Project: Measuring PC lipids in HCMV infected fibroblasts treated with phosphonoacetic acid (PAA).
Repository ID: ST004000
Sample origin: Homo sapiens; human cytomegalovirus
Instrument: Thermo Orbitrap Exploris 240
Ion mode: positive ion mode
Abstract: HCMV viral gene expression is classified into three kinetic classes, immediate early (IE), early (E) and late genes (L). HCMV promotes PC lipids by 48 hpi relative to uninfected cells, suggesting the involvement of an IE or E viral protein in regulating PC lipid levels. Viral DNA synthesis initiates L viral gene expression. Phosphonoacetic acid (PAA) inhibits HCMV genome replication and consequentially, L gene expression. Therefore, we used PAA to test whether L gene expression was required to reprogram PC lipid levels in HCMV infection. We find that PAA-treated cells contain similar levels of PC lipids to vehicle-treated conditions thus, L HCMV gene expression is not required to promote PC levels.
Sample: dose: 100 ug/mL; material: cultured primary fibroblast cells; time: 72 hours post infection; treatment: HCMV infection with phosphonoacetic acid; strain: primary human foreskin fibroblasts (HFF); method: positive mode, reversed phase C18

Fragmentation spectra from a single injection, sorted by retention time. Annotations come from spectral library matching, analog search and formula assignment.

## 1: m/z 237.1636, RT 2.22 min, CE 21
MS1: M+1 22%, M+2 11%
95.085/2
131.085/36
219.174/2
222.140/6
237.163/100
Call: Ion formula C18H21+; adduct and structure open.
Peaks: 237.163 C18H21+ (precursor); 222.140 C17H18+•; 131.085 C10H11+; 95.085 C7H11+

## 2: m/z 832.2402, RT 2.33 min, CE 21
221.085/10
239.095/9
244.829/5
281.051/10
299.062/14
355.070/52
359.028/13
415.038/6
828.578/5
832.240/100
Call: Unassigned.

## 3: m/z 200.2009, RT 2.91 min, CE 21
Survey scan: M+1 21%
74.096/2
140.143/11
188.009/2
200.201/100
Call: Ion formula C12H26NO+; adduct and structure open.
Peaks: 200.201 C12H26NO+ (precursor); 140.143 C9H18N+; 74.096 C4H12N+

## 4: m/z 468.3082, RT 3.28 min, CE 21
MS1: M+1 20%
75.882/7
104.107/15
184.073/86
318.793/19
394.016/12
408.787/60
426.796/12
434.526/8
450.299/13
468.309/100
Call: [M+H]+ of LPC 14:0, C22H46NO7P (rule-based lipid annotation).
Peaks: 468.309 C22H47NO7P+ (precursor); 450.299 C22H45NO6P+; 184.073 C5H15NO4P+; 104.107 C5H14NO+

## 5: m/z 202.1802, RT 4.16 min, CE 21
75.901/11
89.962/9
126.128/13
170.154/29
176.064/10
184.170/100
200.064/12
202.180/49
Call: Likely formula C11H23NO2 ([M+H]+, ion C11H24NO2+).
Possible structures for C11H23NO2 [M+H]+ (probability): 11% 11-aminoundecanoicacid, NCCCCCCCCCCC(=O)O; 89% something else
Peaks: 202.180 C11H24NO2+ (precursor); 184.170 C11H22NO+; 170.154 C10H20NO+; 126.128 C8H16N+

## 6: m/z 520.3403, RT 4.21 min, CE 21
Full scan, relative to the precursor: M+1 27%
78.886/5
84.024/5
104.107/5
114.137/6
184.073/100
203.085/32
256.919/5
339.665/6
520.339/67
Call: LPC 18:2, C26H50NO7P, [M+H]+; lysophosphatidylcholine by its class-specific fragments.
Peaks: 520.339 C26H51NO7P+ (precursor); 203.085 C16H11+; 184.073 C5H15NO4P+; 104.107 C5H14NO+

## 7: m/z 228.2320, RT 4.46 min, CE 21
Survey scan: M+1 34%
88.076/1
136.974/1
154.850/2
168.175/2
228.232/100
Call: Ion formula C14H30NO+; adduct and structure open.
Possible structures for C14H29NO [M+H]+ (probability): 36% Tetradecanamide, CCCCCCCCCCCCCC(N)=O; 3% 4-decylmorpholine, CCCCCCCCCCN1CCOCC1; 61% something else
Peaks: 228.232 C14H30NO+ (precursor); 168.175 C11H22N+; 88.076 C4H10NO+

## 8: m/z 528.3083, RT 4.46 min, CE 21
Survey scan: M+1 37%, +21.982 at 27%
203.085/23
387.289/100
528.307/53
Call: lysophosphatidylethanolamine; LPE 22:5; C27H46NO7P; [M+H]+.
Peaks: 528.307 C27H47NO7P+ (precursor); 387.289 C25H39O3+; 203.085 C16H11+

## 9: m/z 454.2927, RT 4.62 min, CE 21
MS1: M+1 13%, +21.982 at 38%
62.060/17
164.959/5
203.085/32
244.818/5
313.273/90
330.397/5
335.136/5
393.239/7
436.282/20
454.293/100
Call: [M+H]+ of LPE 16:0, C21H44NO7P (rule-based lipid annotation). Branching and the place of the chain on the backbone are not determined.
Peaks: 454.293 C21H45NO7P+ (precursor); 436.282 C21H43NO6P+; 313.273 C19H37O3+; 164.959 C3H2O6P+; 62.060 C2H8NO+

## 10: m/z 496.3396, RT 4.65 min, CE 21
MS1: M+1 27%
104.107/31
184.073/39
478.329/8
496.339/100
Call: LPC 16:0, C24H50NO7P, [M+H]+; lysophosphatidylcholine by its class-specific fragments.
Peaks: 496.339 C24H51NO7P+ (precursor); 478.329 C24H49NO6P+; 184.073 C5H15NO4P+; 104.107 C5H14NO+

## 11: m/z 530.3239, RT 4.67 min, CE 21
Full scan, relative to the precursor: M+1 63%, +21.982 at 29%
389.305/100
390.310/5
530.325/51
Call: Fragments are those of a lysophosphatidylethanolamine. Mass fits LPE 22:4, C27H48NO7P, as [M+H]+.
Peaks: 530.325 C27H49NO7P+ (precursor); 389.305 C25H41O3+

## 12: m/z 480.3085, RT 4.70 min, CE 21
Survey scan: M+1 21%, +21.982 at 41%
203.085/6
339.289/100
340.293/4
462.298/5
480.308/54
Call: Fragments are those of a lysophosphatidylethanolamine. Mass fits LPE 18:1, C23H46NO7P, as [M+H]+. Double-bond position and branching are not determined.
Peaks: 480.308 C23H47NO7P+ (precursor); 462.298 C23H45NO6P+; 339.289 C21H39O3+; 203.085 C16H11+

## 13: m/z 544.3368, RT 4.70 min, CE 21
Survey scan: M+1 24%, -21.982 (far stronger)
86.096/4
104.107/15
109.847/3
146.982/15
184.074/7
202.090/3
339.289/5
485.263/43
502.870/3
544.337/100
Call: [M+Na]+ of C26H52NO7P. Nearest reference: LPC 18:1; the fit is partial. Double-bond position and branching are not determined.
Peaks: 544.337 C26H52NNaO7P+ (precursor); 485.263 C23H43NaO7P+; 339.289 C21H39O3+; 146.982 C2H5NaO4P+; 104.107 C5H14NO+; 86.096 C5H12N+

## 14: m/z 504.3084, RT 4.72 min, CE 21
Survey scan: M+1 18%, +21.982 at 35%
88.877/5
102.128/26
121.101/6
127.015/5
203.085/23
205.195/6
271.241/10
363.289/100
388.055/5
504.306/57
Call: lysophosphatidylethanolamine; LPE 20:3; C25H46NO7P; [M+H]+. The chain is known only by its carbons and double bonds.
Peaks: 504.306 C25H47NO7P+ (precursor); 363.289 C23H39O3+; 271.241 C20H31+; 205.195 C15H25+; 203.085 C16H11+; 127.015 C2H8O4P+; 121.101 C9H13+; 102.128 C6H16N+

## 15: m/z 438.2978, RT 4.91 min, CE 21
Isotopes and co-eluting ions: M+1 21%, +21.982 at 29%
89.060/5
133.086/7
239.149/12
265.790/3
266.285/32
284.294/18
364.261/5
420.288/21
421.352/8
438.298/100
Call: Lipid LPE O-16:1 (C21H44NO6P, [M+H]+); chains and positions are not fixed.
Peaks: 438.298 C21H45NO6P+ (precursor); 420.288 C21H43NO5P+; 364.261 C18H39NO4P+; 284.294 C18H38NO+; 266.285 C18H36N+

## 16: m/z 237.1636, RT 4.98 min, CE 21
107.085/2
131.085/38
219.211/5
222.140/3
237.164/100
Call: Ion formula C18H21+; adduct and structure open.
Possible structures (probability): 8% 1,1-bis(3,5-dimethylphenyl)ethanol, Cc1cc(C)cc(C(C)(O)c2cc(C)cc(C)c2)c1 as [M+H-H2O]+; 5% 4-[1-(3,4-dimethylphenyl)ethenyl]-1,2-dimethylbenzene, C=C(c1ccc(C)c(C)c1)c1ccc(C)c(C)c1 as [M+H]+; 4% 1-[1-(3,5-dimethylphenyl)ethenyl]-3,5-dimethylbenzene, C=C(c1cc(C)cc(C)c1)c1cc(C)cc(C)c1 as [M+H]+; 3% 1,1-bis(2,5-dimethylphenyl)ethanol, Cc1ccc(C)c(C(C)(O)c2cc(C)ccc2C)c1 as [M+H-H2O]+; 80% something else
Peaks: 237.164 C18H21+ (precursor); 131.085 C10H11+; 107.085 C8H11+

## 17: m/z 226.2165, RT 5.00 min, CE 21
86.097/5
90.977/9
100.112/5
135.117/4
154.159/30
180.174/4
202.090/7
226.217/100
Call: Ion formula C14H28NO+; adduct and structure open.
Peaks: 226.217 C14H28NO+ (precursor); 180.174 C12H22N+; 154.159 C10H20N+; 100.112 C6H14N+; 86.097 C5H12N+

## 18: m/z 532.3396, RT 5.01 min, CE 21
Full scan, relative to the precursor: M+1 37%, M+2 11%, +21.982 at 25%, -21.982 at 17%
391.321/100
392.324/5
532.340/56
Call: LPE 22:3, C27H50NO7P, [M+H]+; lysophosphatidylethanolamine by its class-specific fragments. The chain is known only by its carbons and double bonds.
Peaks: 532.340 C27H51NO7P+ (precursor); 391.321 C25H43O3+

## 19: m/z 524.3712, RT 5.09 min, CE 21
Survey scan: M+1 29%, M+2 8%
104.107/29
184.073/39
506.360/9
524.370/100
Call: Level 3: LPC 18:0 | C26H54NO7P | [M+H]+. Branching and the place of the chain on the backbone are not determined.
Peaks: 524.370 C26H55NO7P+ (precursor); 506.360 C26H53NO6P+; 184.073 C5H15NO4P+; 104.107 C5H14NO+

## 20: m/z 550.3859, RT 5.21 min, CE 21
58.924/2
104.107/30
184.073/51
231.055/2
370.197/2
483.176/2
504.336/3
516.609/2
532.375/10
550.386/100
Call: Level 3: LPC 20:1 | C28H56NO7P | [M+H]+.
Peaks: 550.386 C28H57NO7P+ (precursor); 532.375 C28H55NO6P+; 184.073 C5H15NO4P+; 104.107 C5H14NO+

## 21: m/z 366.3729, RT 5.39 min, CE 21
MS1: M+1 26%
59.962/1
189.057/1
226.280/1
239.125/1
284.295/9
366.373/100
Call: Ion formula C24H48NO+; adduct and structure open.
Possible structures for C24H47NO [M+H]+ (probability): 14% N-cyclohexyloctadecanamide, CCCCCCCCCCCCCCCCCC(=O)NC1CCCCC1; 86% something else
Peaks: 366.373 C24H48NO+ (precursor); 284.295 C18H38NO+

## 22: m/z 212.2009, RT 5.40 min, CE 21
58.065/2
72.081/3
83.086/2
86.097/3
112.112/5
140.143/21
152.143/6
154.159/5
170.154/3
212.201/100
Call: Ion formula C13H26NO+; adduct and structure open.
Peaks: 212.201 C13H26NO+ (precursor); 170.154 C10H20NO+; 154.159 C10H20N+; 152.143 C10H18N+; 140.143 C9H18N+; 112.112 C7H14N+; 86.097 C5H12N+; 83.086 C6H11+; 72.081 C4H10N+; 58.065 C3H8N+

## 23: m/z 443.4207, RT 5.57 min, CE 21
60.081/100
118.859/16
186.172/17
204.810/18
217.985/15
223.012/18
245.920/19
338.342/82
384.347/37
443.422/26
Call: Ion formula C26H55N2O3+; adduct and structure open.
Peaks: 443.422 C26H55N2O3+ (precursor); 384.347 C23H46NO3+; 338.342 C22H44NO+; 60.081 C3H10N+

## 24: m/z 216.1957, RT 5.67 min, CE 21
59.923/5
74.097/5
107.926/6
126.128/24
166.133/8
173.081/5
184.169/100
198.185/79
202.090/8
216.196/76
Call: Likely formula C12H25NO2 ([M+H]+, ion C12H26NO2+).
Peaks: 216.196 C12H26NO2+ (precursor); 198.185 C12H24NO+; 184.169 C11H22NO+; 126.128 C8H16N+; 74.097 C4H12N+

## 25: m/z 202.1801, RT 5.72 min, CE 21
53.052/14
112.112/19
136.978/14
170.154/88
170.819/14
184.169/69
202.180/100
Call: Likely formula C11H23NO2 ([M+H]+, ion C11H24NO2+).
Possible structures for C11H23NO2 [M+H]+ (probability): 11% 11-aminoundecanoicacid, NCCCCCCCCCCC(=O)O; 89% something else
Peaks: 202.180 C11H24NO2+ (precursor); 184.169 C11H22NO+; 170.154 C10H20NO+; 112.112 C7H14N+

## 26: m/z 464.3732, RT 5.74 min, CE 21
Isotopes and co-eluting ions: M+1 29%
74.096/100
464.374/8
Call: Ion formula probably C28H50NO4+.
Peaks: 464.374 C28H50NO4+ (precursor); 74.096 C4H12N+

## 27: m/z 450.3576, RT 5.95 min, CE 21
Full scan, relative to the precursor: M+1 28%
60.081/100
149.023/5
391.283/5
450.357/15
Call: Ion formula C27H48NO4+; adduct and structure open.
Peaks: 450.357 C27H48NO4+ (precursor); 149.023 C8H5O3+; 60.081 C3H10N+

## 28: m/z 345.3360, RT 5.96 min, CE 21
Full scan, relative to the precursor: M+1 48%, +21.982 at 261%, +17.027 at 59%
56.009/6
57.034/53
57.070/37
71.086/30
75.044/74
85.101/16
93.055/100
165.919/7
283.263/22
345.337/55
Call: [M+H]+ of MG O-18:0, C21H44O3; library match, given at the level the spectrum supports. Belongs to ether monoacylglycerol.
Peaks: 345.337 C21H45O3+ (precursor); 93.055 C3H9O3+; 85.101 C6H13+; 75.044 C3H7O2+; 71.086 C5H11+; 57.070 C4H9+; 57.034 C3H5O+

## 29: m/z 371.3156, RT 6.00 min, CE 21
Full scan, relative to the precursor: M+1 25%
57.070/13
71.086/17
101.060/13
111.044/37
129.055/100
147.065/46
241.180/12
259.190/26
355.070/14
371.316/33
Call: C22H42O4, seen as [M+H]+. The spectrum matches Di(2-ethylhexyl) adipate, CCCCC(CC)COC(=O)CCCCC(=O)OCC(CC)CCCC (MSI level 2). Compound class: Lipids and lipid-like molecules / Fatty Acyls.
Peaks: 371.316 C22H43O4+ (precursor); 259.190 C14H27O4+; 241.180 C14H25O3+; 147.065 C6H11O4+; 129.055 C6H9O3+; 111.044 C6H7O2+; 101.060 C5H9O2+; 71.086 C5H11+; 57.070 C4H9+

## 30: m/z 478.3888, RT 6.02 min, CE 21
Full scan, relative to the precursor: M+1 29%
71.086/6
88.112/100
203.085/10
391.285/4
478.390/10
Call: Ion formula probably C29H52NO4+.
Peaks: 478.390 C29H52NO4+ (precursor); 391.285 C24H39O4+; 88.112 C5H14N+; 71.086 C5H11+

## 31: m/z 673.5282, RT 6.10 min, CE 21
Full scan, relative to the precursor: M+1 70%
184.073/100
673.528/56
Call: Fragments are those of a sphingomyelin. Mass fits SM 32:2;O2, C37H73N2O6P, as [M+H]+. Only the total of carbons and double bonds is known.
Peaks: 673.528 C37H74N2O6P+ (precursor); 184.073 C5H15NO4P+

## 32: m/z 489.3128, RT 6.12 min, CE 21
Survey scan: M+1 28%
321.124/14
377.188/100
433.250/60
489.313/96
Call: Likely formula C29H45O4P ([M+H]+, ion C29H46O4P+).
Possible structures for C29H45O4P [M+H]+ (probability): 21% bis(2,4-ditert-butylphenyl) methyl phosphate, COP(=O)(Oc1ccc(C(C)(C)C)cc1C(C)(C)C)Oc1ccc(C(C)(C)C)cc1C(C)(C)C; 79% something else
Peaks: 489.313 C29H46O4P+ (precursor); 433.250 C25H38O4P+; 377.188 C21H30O4P+; 321.124 C17H22O4P+

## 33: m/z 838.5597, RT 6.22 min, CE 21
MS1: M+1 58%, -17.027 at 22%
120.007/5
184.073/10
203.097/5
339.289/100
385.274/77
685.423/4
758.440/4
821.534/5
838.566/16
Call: Ion formula probably C46H81NO10P+.
Peaks: 838.566 C46H81NO10P+ (precursor); 821.534 C46H78O10P+; 385.274 C25H37O3+; 339.289 C21H39O3+; 184.073 C5H15NO4P+

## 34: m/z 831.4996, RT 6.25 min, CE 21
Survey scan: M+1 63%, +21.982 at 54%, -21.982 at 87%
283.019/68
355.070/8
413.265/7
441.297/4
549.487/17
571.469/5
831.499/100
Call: Likely formula C41H77O13P ([M+Na]+, ion C41H77NaO13P+). Likely class: Glycerophospholipids.
Peaks: 831.499 C41H77NaO13P+ (precursor); 571.469 C35H64NaO4+; 549.487 C35H65O4+; 283.019 C6H13NaO9P+

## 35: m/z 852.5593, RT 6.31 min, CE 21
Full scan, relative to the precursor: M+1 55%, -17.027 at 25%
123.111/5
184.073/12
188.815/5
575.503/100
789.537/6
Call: PI 34:2, C43H79O13P, [M+NH4]+; phosphatidylinositol by its class-specific fragments. Only the total of carbons and double bonds is known.
Peaks: 575.503 C37H67O4+

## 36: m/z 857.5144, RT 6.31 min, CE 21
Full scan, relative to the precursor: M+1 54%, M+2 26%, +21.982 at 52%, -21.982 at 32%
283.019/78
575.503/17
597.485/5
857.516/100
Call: Likely formula C43H79O13P ([M+Na]+, ion C43H79NaO13P+). Likely class: Glycerophospholipids.
Peaks: 857.516 C43H79NaO13P+ (precursor); 575.503 C37H67O4+; 283.019 C6H13NaO9P+

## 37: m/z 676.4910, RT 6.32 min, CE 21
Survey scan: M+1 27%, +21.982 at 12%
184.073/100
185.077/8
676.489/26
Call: Lipid PC 28:1 (C36H70NO8P, [M+H]+); chains and positions are not fixed.
Peaks: 676.489 C36H71NO8P+ (precursor); 184.073 C5H15NO4P+

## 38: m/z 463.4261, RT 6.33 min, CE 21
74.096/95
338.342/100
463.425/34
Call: Ion formula C29H55N2O2+; adduct and structure open.
Possible structures for C29H54N2O2 [M+H]+ (probability): 27% N-cyclohexyl-N-(cyclohexylcarbamoyl)hexadecanamide, CCCCCCCCCCCCCCCC(=O)N(C(=O)NC1CCCCC1)C1CCCCC1; 73% something else
Peaks: 463.425 C29H55N2O2+ (precursor); 338.342 C22H44NO+; 74.096 C4H12N+
